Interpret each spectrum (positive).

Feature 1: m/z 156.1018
68.0500 -> I=1 | 69.0343 -> I=7 [C4H5O+ loss of C4H9NO] | 70.0655 -> I=17 [C4H8N+ loss of C4H6O2] | 82.0664 -> I=1 | 86.0601 -> I=1 | 87.0444 -> I=14 [C4H7O2+ loss of C4H7N] | 95.0606 -> I=15 | 96.0664 -> I=1 | 108.0807 -> I=2 | 109.0764 -> I=5 | 110.0962 -> I=15 [C7H12N+ loss of CH2O2] | 111.1002 -> I=1 | 114.0551 -> I=2 | 118.9218 -> I=1 | 120.0807 -> I=11 [C8H10N+ loss of 2 H2O] | 136.9317 -> I=1 | 137.0708 -> I=2 | 138.0914 -> I=98 [C8H12NO+ loss of H2O] | 139.0947 -> I=9 | 154.0873 -> I=2 | 156.1018 -> I=100 [C8H14NO2+ precursor]
What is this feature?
Ion C8H14NO2+, likely [M+H]+ of C8H13NO2; structure open. tR 15 s.
Candidates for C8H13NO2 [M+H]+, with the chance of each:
  0.32 Laburninic acid, O=C(O)C1CCN2CCCC12
  0.68 other

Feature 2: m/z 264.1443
86.0965 -> I=10 [C5H12N+] | 87.0324 -> I=7 | 94.0662 -> I=8 | 98.0969 -> I=6 [C6H12N+] | 99.0448 -> I=6 [C5H7O2+] | 101.0609 -> I=4 | 110.0709 -> I=4 | 110.0975 -> I=4 | 122.0611 -> I=9 | 123.0465 -> I=4 | 124.0497 -> I=4 | 128.1080 -> I=11 [C7H14NO+] | 131.0575 -> I=23 | 135.0667 -> I=7 | 136.1104 -> I=4 | 140.1054 -> I=5 | 144.0475 -> I=4 | 149.0471 -> I=7 | 150.0546 -> I=79 [C8H8NO2+] | 152.0558 -> I=4 | 154.0468 -> I=4 | 162.0584 -> I=3 | 164.1061 -> I=5 [C10H14NO+] | 166.0847 -> I=39 | 182.1174 -> I=18 [C10H16NO2+ loss of CH6O4] | 183.1186 -> I=4 | 190.0720 -> I=6 [C7H12NO5+ loss of C4H10O] | 200.1278 -> I=100 [C10H18NO3+ loss of CH2O2 + H2O] | 201.1292 -> I=13 | 210.1109 -> I=4 | 217.0918 -> I=4 | 218.1393 -> I=4 [C10H20NO4+ loss of CH2O2] | 228.1208 -> I=20 | 244.0965 -> I=6 | 246.1326 -> I=7 | 262.1125 -> I=6
Best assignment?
Ion C11H22NO6+, likely [M+H]+ of C11H21NO6; structure open. tR 26 s.
Candidates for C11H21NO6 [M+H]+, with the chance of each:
  0.12 CC(C)CC(NCC(=O)C(O)C(O)CO)C(=O)O
  0.11 CC(C)CC(NCC1(O)OCC(O)C1O)C(=O)O (in silico)
  0.77 other

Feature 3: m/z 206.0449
104.0490 -> I=4 [C7H6N+] | 105.0329 -> I=4 | 132.0443 -> I=32 [C8H6NO+ loss of C2H2O3] | 133.0465 -> I=4 | 145.0117 -> I=3 | 150.0542 -> I=9 | 160.0385 -> I=38 [C9H6NO2+ loss of CH2O2] | 161.0436 -> I=4 | 178.0204 -> I=3 | 178.0495 -> I=100 [C9H8NO3+ loss of CO] | 179.0527 -> I=15
What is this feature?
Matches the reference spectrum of xanthurenic acid. Formula C10H7NO4, ion [M+H]+, structure O=C(O)c1cc(O)c2cccc(O)c2n1. tR 57 s.

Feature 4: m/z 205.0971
91.0547 -> I=11 [C7H7+] | 103.0572 -> I=2 | 105.0695 -> I=3 | 115.0536 -> I=20 [C9H7+ loss of C2H6N2O2] | 116.0639 -> I=2 | 117.0582 -> I=14 [C8H7N+•] | 118.0651 -> I=100 [C8H8N+ loss of C3H5NO2] | 119.0674 -> I=11 | 129.0618 -> I=3 | 130.0649 -> I=16 [C9H8N+ indolylmethyl (quinolinium)] | 131.0684 -> I=3 | 132.0445 -> I=5 | 132.0804 -> I=34 [C9H10N+ loss of C2H3NO2] | 133.0825 -> I=5 | 141.0677 -> I=2 | 142.0645 -> I=26 [C10H8N+ loss of CH5NO2] | 143.0723 -> I=53 [C10H9N+•] | 144.0431 -> I=2 | 144.0793 -> I=43 | 145.0834 -> I=4 | 146.0596 -> I=77 [C9H8NO+ loss of C2H5NO] | 147.0636 -> I=9 | 159.0913 -> I=15 [C10H11N2+ tryptophan immonium] | 160.0439 -> I=3 | 160.0757 -> I=5 | 170.0594 -> I=22 [C11H8NO+ loss of H2O + NH3] | 171.0636 -> I=3 | 178.0485 -> I=8 | 188.0695 -> I=11 | 189.0736 -> I=2
What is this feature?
Level 2: Tryptophan | C11H12N2O2 | [M+H]+ | NC(Cc1c[nH]c2ccccc12)C(=O)O. tR 65 s.

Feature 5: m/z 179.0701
65.0405 -> I=4 | 77.0377 -> I=3 | 79.0544 -> I=19 [C6H7+] | 80.0579 -> I=2 | 91.0551 -> I=21 [C7H7+ loss of C3H4O3] | 92.0611 -> I=3 | 93.0689 -> I=3 | 94.0412 -> I=10 [C6H6O+•] | 94.0745 -> I=3 | 95.0474 -> I=8 | 102.0476 -> I=3 | 103.0544 -> I=36 [C8H7+ loss of C2H4O3] | 104.0573 -> I=2 | 105.0698 -> I=80 [C8H9+ loss of C2H2O3] | 106.0727 -> I=6 | 107.0496 -> I=35 [C7H7O+ loss of C3H4O2] | 108.0551 -> I=2 | 109.0645 -> I=25 [C7H9O+ loss of C3H2O2] | 115.0538 -> I=19 [C9H7+ loss of CH2O2 + H2O] | 116.0579 -> I=2 | 119.0467 -> I=3 | 120.0569 -> I=3 | 121.0658 -> I=20 [C8H9O+ loss of C2H2O2] | 122.0227 -> I=2 | 122.0637 -> I=2 | 131.0500 -> I=11 [C9H7O+ loss of CH4O2] | 132.0548 -> I=5 | 133.0649 -> I=47 [C9H9O+ loss of CH2O2] | 134.0663 -> I=7 | 136.0283 -> I=2 | 149.0137 -> I=3 | 149.0594 -> I=100 [C9H9O2+ loss of CH2O] | 150.0632 -> I=11
Annotation?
The ion is C10H11O3+. tR 153 s.

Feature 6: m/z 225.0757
79.0550 -> I=2 | 90.0229 -> I=2 | 91.0564 -> I=3 | 103.0519 -> I=5 | 105.0694 -> I=20 [C8H9+] | 106.0735 -> I=3 | 109.0641 -> I=6 [C7H9O+] | 119.0491 -> I=2 | 121.0657 -> I=8 [C8H9O+] | 123.0807 -> I=2 | 131.0054 -> I=2 | 131.0497 -> I=3 | 131.0855 -> I=2 | 133.0644 -> I=58 [C9H9O+ loss of C2H4O4] | 134.0692 -> I=4 | 137.0597 -> I=8 [C8H9O2+ loss of C3H4O3] | 146.9621 -> I=2 | 149.0594 -> I=100 [C9H9O2+ loss of C2H4O3] | 150.0632 -> I=9 | 156.9740 -> I=2 | 161.0600 -> I=33 [C10H9O2+ loss of CH2O2 + H2O] | 162.0598 -> I=4 | 179.0715 -> I=13 | 180.0739 -> I=2 | 196.0172 -> I=2
Annotation?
Ion C11H13O5+, likely [M+H]+ of C11H12O5; structure open. tR 155 s.

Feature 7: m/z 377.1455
116.0712 -> I=11 [C5H10NO2+] | 120.0792 -> I=5 | 136.0759 -> I=28 [C8H10NO+] | 156.0789 -> I=6 | 172.0878 -> I=27 [C10H10N3+] | 190.0986 -> I=6 | 200.0801 -> I=7 | 216.0787 -> I=11 [C13H12O3+•] | 223.0755 -> I=6 [C15H11O2+] | 237.0558 -> I=5 [C15H9O3+] | 239.0754 -> I=6 | 243.0273 -> I=6 | 243.0887 -> I=100 [C12H11N4O2+] | 244.0887 -> I=16 | 271.0701 -> I=6 | 313.0647 -> I=6 | 359.1319 -> I=6 | 377.1464 -> I=40 [C17H21N4O6+ precursor]
Identity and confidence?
[M+H]+ of C17H20N4O6: Riboflavin, Cc1cc2nc3c(=O)[nH]c(=O)nc-3n(CC(O)C(O)C(O)CO)c2cc1C. Class: Pteridines and derivatives. tR 176 s.
Candidates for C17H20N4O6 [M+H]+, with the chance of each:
  0.91 Riboflavin, Cc1cc2nc3c(=O)[nH]c(=O)nc-3n(CC(O)C(O)C(O)CO)c2cc1C
  0.09 other

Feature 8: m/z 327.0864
107.0498 -> I=4 | 119.0441 -> I=2 | 123.0434 -> I=6 | 137.0259 -> I=2 | 147.0419 -> I=3 | 159.0424 -> I=2 | 165.0717 -> I=3 | 183.0801 -> I=3 | 189.0596 -> I=2 | 195.0768 -> I=4 | 197.0602 -> I=3 | 207.0802 -> I=4 [C15H11O+] | 211.0747 -> I=10 [C14H11O2+] | 217.0621 -> I=3 | 218.0745 -> I=4 | 219.0794 -> I=9 | 221.0612 -> I=3 | 225.0883 -> I=3 | 235.0752 -> I=15 [C16H11O2+ loss of C2H4O4] | 236.0801 -> I=3 | 237.0907 -> I=7 [C16H13O2+ loss of C2H2O4] | 239.0671 -> I=2 | 241.0456 -> I=2 | 247.0713 -> I=2 | 253.0862 -> I=19 [C16H13O3+ loss of C2H2O3] | 254.0864 -> I=2 | 263.0706 -> I=100 [C17H11O3+ loss of CH2O2 + H2O] | 264.0739 -> I=18 | 265.0827 -> I=6 | 279.0658 -> I=4 [C17H11O4+ loss of CH4O2] | 280.0693 -> I=3 | 281.0811 -> I=24 [C17H13O4+ loss of CH2O2] | 282.0850 -> I=3 | 291.0647 -> I=6 [C18H11O4+ loss of 2 H2O] | 292.0700 -> I=6 | 309.0736 -> I=8
Annotation?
Ion C18H15O6+, likely [M+H]+ of C18H14O6; structure open. tR 179 s.

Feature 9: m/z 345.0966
123.0440 -> I=4 | 144.0563 -> I=1 | 145.0643 -> I=2 | 171.0430 -> I=1 | 183.0820 -> I=2 | 189.0712 -> I=1 | 194.0726 -> I=1 | 195.0798 -> I=3 | 207.0802 -> I=4 [C15H11O+] | 209.0943 -> I=1 | 211.0751 -> I=10 [C14H11O2+] | 212.0797 -> I=2 | 217.0633 -> I=1 | 219.0798 -> I=8 [C16H11O+] | 221.0602 -> I=2 | 225.0907 -> I=2 | 227.0719 -> I=1 | 235.0749 -> I=15 [C16H11O2+] | 236.0784 -> I=3 | 237.0910 -> I=5 [C16H13O2+] | 247.0765 -> I=2 | 251.0705 -> I=2 | 253.0860 -> I=22 [C16H13O3+ loss of C2H4O4] | 254.0891 -> I=4 | 263.0703 -> I=100 [C17H11O3+ loss of CH6O4] | 264.0739 -> I=16 | 265.0838 -> I=5 | 266.0872 -> I=2 | 279.0673 -> I=7 | 280.0717 -> I=2 | 281.0800 -> I=27 [C17H13O4+ loss of CH2O2 + H2O] | 282.0839 -> I=4 | 291.0660 -> I=5 [C18H11O4+ loss of 3 H2O] | 292.0715 -> I=3 | 309.0762 -> I=10 [C18H13O5+ loss of 2 H2O] | 310.0797 -> I=2
Best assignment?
Ion C18H17O7+, likely [M+H]+ of C18H16O7; structure open. tR 180 s.

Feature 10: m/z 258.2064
79.0549 -> I=2 | 81.0700 -> I=6 [C6H9+] | 84.9602 -> I=2 | 95.0856 -> I=10 [C7H11+] | 107.0823 -> I=2 | 109.1021 -> I=2 | 121.1016 -> I=3 | 131.0018 -> I=3 | 148.0806 -> I=2 | 148.1159 -> I=2 | 201.0430 -> I=2 | 212.0941 -> I=2 | 222.1857 -> I=47 [C14H24NO+ loss of 2 H2O] | 223.1892 -> I=6 | 231.0497 -> I=3 | 232.0408 -> I=2 | 240.1954 -> I=100 [C14H26NO2+ loss of H2O] | 241.1969 -> I=12 | 258.2064 -> I=29 [C14H28NO3+ precursor]
What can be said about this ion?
Ion C14H28NO3+, likely [M+H]+ of C14H27NO3; structure open. tR 184 s.
Candidates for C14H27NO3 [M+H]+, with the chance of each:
  0.21 CC1NC(CCCCCCCC(=O)O)CCC1O
  0.79 other

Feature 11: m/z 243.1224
91.0545 -> I=20 [C7H7+] | 103.0541 -> I=6 [C8H7+] | 105.0681 -> I=7 | 107.0868 -> I=6 | 109.1029 -> I=7 | 117.0661 -> I=11 | 119.0853 -> I=100 [C9H11+] | 121.1007 -> I=13 [C9H13+] | 123.1162 -> I=5 [C9H15+] | 125.0610 -> I=6 | 131.0846 -> I=13 [C10H11+] | 133.1013 -> I=28 [C10H13+] | 137.0962 -> I=55 [C9H13O+] | 147.0783 -> I=17 | 151.1104 -> I=7 | 156.0987 -> I=6 | 161.0960 -> I=23 [C11H13O+ loss of CH6O4] | 162.0967 -> I=7 | 163.1098 -> I=7 | 165.0902 -> I=10 [C10H13O2+ loss of C2H6O3] | 179.1066 -> I=19 [C11H15O2+ loss of CH2O2 + H2O] | 180.1146 -> I=5 | 187.0713 -> I=5 | 190.0936 -> I=5 | 191.1073 -> I=5 | 201.0575 -> I=5
What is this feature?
Ion C12H19O5+, likely [M+H]+ of C12H18O5; structure open. tR 188 s.

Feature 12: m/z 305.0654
95.0481 -> I=4 | 119.0141 -> I=5 | 123.0071 -> I=16 | 123.0439 -> I=100 | 124.0478 -> I=6 | 129.0701 -> I=3 | 135.0427 -> I=3 | 137.0242 -> I=20 [C7H5O3+] | 141.0695 -> I=5 [C11H9+] | 147.0434 -> I=10 [C9H7O2+] | 149.0218 -> I=4 | 157.0654 -> I=8 [C11H9O+] | 162.0553 -> I=3 | 165.0186 -> I=41 [C8H5O4+] | 166.0200 -> I=3 | 169.0647 -> I=4 | 171.0448 -> I=4 | 173.0579 -> I=6 | 178.0840 -> I=3 | 185.0598 -> I=21 [C12H9O2+] | 186.0632 -> I=5 | 195.0361 -> I=3 | 197.0610 -> I=8 | 199.0388 -> I=3 | 201.0538 -> I=4 [C12H9O3+] | 213.0536 -> I=16 | 214.0585 -> I=4 | 215.0690 -> I=8 | 219.1122 -> I=2 | 225.0562 -> I=6 | 229.0961 -> I=3 | 231.0630 -> I=3 | 241.0503 -> I=10 [C14H9O4+ loss of CH2O2 + H2O] | 243.0668 -> I=3 | 247.0572 -> I=3 | 289.1176 -> I=8
What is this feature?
Ion C15H13O7+, likely [M+H]+ of C15H12O7; structure open. tR 189 s.

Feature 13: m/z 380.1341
130.0467 -> I=2 | 136.0546 -> I=2 | 157.0669 -> I=2 | 186.0652 -> I=2 | 198.0542 -> I=2 | 199.0751 -> I=2 | 243.0656 -> I=32 [C14H11O4+] | 244.0700 -> I=3 | 257.0805 -> I=6 [C15H13O4+] | 267.0670 -> I=3 | 269.0434 -> I=2 | 285.0760 -> I=100 [C16H13O5+ loss of C2H9NO3] | 286.0826 -> I=21 [C16H14O5+•] | 287.0814 -> I=3 | 299.0943 -> I=2 | 303.0817 -> I=2 | 327.0860 -> I=10 [C18H15O6+ loss of 2 H2O + NH3] | 345.0988 -> I=3 | 377.0661 -> I=3
Best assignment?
Ion C18H22NO8+, likely [M+NH4]+ of C18H18O8; structure open. tR 191 s.

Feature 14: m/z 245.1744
79.0539 -> I=10 [C6H7+] | 81.0698 -> I=8 [C6H9+] | 83.0863 -> I=4 | 91.0546 -> I=8 [C7H7+] | 93.0701 -> I=28 [C7H9+] | 94.0727 -> I=4 | 95.0861 -> I=19 [C7H11+] | 97.0642 -> I=3 | 105.0697 -> I=9 [C8H9+] | 107.0853 -> I=90 [C8H11+] | 108.0887 -> I=7 | 109.1016 -> I=21 [C8H13+] | 111.0448 -> I=5 [C6H7O2+] | 111.0805 -> I=6 [C7H11O+] | 119.0859 -> I=9 [C9H11+] | 121.1007 -> I=41 [C9H13+] | 122.1049 -> I=6 | 123.0809 -> I=2 | 123.1174 -> I=8 [C9H15+] | 125.0585 -> I=7 | 125.0960 -> I=9 [C8H13O+] | 131.0839 -> I=4 | 135.0802 -> I=3 | 135.1164 -> I=16 [C10H15+] | 137.1333 -> I=4 | 139.0744 -> I=10 | 139.1118 -> I=3 | 149.1320 -> I=2 | 153.0912 -> I=13 | 163.1480 -> I=100 [C12H19+ loss of CH6O4] | 164.1514 -> I=12 | 167.1078 -> I=5 [C10H15O2+ loss of C3H10O2] | 173.1337 -> I=8 | 181.1582 -> I=4 | 191.1428 -> I=10 [C13H19O+ loss of 3 H2O] | 209.1532 -> I=9 [C13H21O2+ loss of 2 H2O]
What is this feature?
Ion C13H25O4+, likely [M+H]+ of C13H24O4; structure open. Class: Prenol lipids. tR 194 s.

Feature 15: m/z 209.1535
69.0703 -> I=8 [C5H9+] | 77.0389 -> I=10 [C6H5+] | 79.0536 -> I=28 [C6H7+] | 81.0700 -> I=17 [C6H9+] | 91.0542 -> I=11 [C7H7+] | 92.0584 -> I=7 | 93.0699 -> I=49 [C7H9+] | 95.0851 -> I=21 [C7H11+] | 97.0662 -> I=6 | 105.0701 -> I=20 [C8H9+] | 107.0852 -> I=100 [C8H11+] | 108.0906 -> I=11 | 109.0667 -> I=8 | 109.1003 -> I=16 [C8H13+] | 111.0475 -> I=5 | 111.0802 -> I=17 [C7H11O+ loss of C6H10O] | 119.0831 -> I=10 | 121.0657 -> I=5 [C8H9O+ loss of C5H12O] | 121.1012 -> I=39 [C9H13+ loss of C4H8O2] | 122.1049 -> I=6 | 123.0829 -> I=5 | 123.1160 -> I=7 [C9H15+ loss of C4H6O2] | 125.0604 -> I=7 [C7H9O2+ loss of C6H12] | 131.0009 -> I=5 | 131.0892 -> I=7 | 135.0786 -> I=9 | 135.1175 -> I=16 [C10H15+ loss of C3H6O2] | 149.0930 -> I=5 | 163.1482 -> I=16 [C12H19+ loss of CH2O2] | 164.1460 -> I=5 | 165.0436 -> I=5 | 173.1247 -> I=5 | 191.0826 -> I=5
Which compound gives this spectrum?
The ion is C13H21O2+. tR 195 s.

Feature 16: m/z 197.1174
65.0396 -> I=4 | 79.0558 -> I=9 | 81.0691 -> I=5 [C6H9+] | 91.0548 -> I=45 [C7H7+] | 92.0573 -> I=4 | 93.0707 -> I=16 [C7H9+] | 95.0499 -> I=8 [C6H7O+] | 95.0862 -> I=4 [C7H11+] | 103.0541 -> I=5 [C8H7+ loss of C3H10O3] | 105.0460 -> I=4 | 105.0699 -> I=86 [C8H9+ loss of C3H8O3] | 106.0739 -> I=11 | 107.0490 -> I=6 [C7H7O+ loss of C4H10O2] | 107.0861 -> I=43 [C8H11+ loss of C3H6O3] | 108.0880 -> I=4 | 109.0652 -> I=6 [C7H9O+ loss of C4H8O2] | 109.0998 -> I=10 | 117.0698 -> I=15 [C9H9+ loss of C2H8O3] | 118.0774 -> I=9 | 119.0519 -> I=5 | 119.0854 -> I=15 [C9H11+ loss of C2H6O3] | 123.0426 -> I=6 | 123.1176 -> I=4 [C9H15+ loss of C2H2O3] | 128.0618 -> I=5 | 131.0488 -> I=5 [C9H7O+ loss of C2H10O2] | 131.0848 -> I=10 [C10H11+ loss of CH6O3] | 133.1014 -> I=100 [C10H13+ loss of CH2O2 + H2O] | 134.1052 -> I=9 | 135.1177 -> I=19 [C10H15+ loss of CH2O3] | 137.0598 -> I=4 [C8H9O2+ loss of C3H8O] | 137.0954 -> I=4 [C9H13O+ loss of C2H4O2] | 146.0744 -> I=7 | 151.1117 -> I=6 [C10H15O+ loss of CH2O2] | 161.0948 -> I=22 | 162.0987 -> I=5 | 179.1069 -> I=32 [C11H15O2+ loss of H2O]
Which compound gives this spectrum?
[M+H]+ of Loliolide (C11H16O3); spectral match. CC1(C)CC(O)CC2(C)OC(=O)C=C12. Compound class: Organoheterocyclic compounds > Benzofurans. tR 200 s.

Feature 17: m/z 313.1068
103.0541 -> I=8 [C8H7+] | 107.0492 -> I=100 [C7H7O+] | 117.0715 -> I=8 | 123.0446 -> I=8 | 131.0849 -> I=9 [C10H11+] | 133.0653 -> I=7 [C9H9O+] | 144.0574 -> I=11 [C10H8O+•] | 145.0651 -> I=53 [C10H9O+] | 146.0654 -> I=8 | 157.0652 -> I=21 [C11H9O+] | 158.0728 -> I=13 [C11H10O+•] | 159.0814 -> I=10 [C11H11O+] | 183.0783 -> I=10 | 195.0802 -> I=10 [C14H11O+] | 201.0550 -> I=95 [C12H9O3+] | 203.0848 -> I=11 [C16H11+] | 208.0891 -> I=8 | 211.0768 -> I=7 | 218.0742 -> I=26 | 219.0807 -> I=15 [C16H11O+ loss of C2H6O4] | 221.0979 -> I=10 | 223.0778 -> I=13 | 223.1089 -> I=8 | 231.0805 -> I=15 [C17H11O+ loss of CH6O4] | 233.0964 -> I=23 [C17H13O+ loss of CH4O4] | 234.0657 -> I=8 | 235.0732 -> I=8 | 236.0820 -> I=41 | 237.0882 -> I=9 | 247.0750 -> I=13 [C17H11O2+ loss of CH6O3] | 249.0898 -> I=13 | 251.1055 -> I=49 | 253.0867 -> I=7 [C16H13O3+ loss of C2H4O2] | 261.0909 -> I=88 | 262.0925 -> I=12 | 277.0858 -> I=28 [C18H13O3+ loss of 2 H2O]
Annotation?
Ion C18H17O5+, likely [M+H]+ of C18H16O5; structure open. tR 206 s.

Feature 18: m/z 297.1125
105.0686 -> I=4 | 107.0493 -> I=44 [C7H7O+] | 117.0695 -> I=7 [C9H9+] | 121.0288 -> I=4 [C7H5O2+] | 121.0637 -> I=4 | 123.0421 -> I=5 | 131.0498 -> I=22 [C9H7O+] | 131.0841 -> I=5 | 133.0656 -> I=6 [C9H9O+] | 144.0566 -> I=8 | 145.0659 -> I=24 | 147.0786 -> I=4 | 155.0862 -> I=7 [C12H11+] | 157.0645 -> I=13 [C11H9O+] | 159.0814 -> I=8 [C11H11O+] | 179.0863 -> I=17 [C14H11+] | 181.0651 -> I=4 | 183.0783 -> I=8 | 193.1014 -> I=4 [C15H13+] | 197.0959 -> I=6 [C14H13O+] | 201.0563 -> I=19 | 202.0586 -> I=5 | 203.0845 -> I=4 | 207.0821 -> I=11 | 211.0786 -> I=7 | 219.0784 -> I=5 | 221.0951 -> I=8 | 225.0913 -> I=100 [C15H13O2+ loss of C3H4O2] | 231.0830 -> I=5 | 235.0751 -> I=35 [C16H11O2+ loss of C2H6O2] | 236.0771 -> I=11 | 237.0968 -> I=6 | 249.0937 -> I=6 | 253.0853 -> I=55 [C16H13O3+ loss of C2H4O] | 254.0896 -> I=8 | 261.0919 -> I=22 [C18H13O2+ loss of 2 H2O]
Annotation?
The ion is C18H17O4+. tR 207 s.

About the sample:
Source: Ceratotherium simum simum
Instrument: maXis
Preparation in this study: Fecal extracts from a standard methanol extraction; C18 reversed-phase UHPLC with positive-mode LC-MS/MS on a Bruker maXis Impact.
Study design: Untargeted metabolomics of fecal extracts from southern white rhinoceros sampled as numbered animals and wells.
Material: feces
Extract: methanol
Method: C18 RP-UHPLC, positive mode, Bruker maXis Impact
Title: SD Zoo - TheWilds - Maxis
Accession: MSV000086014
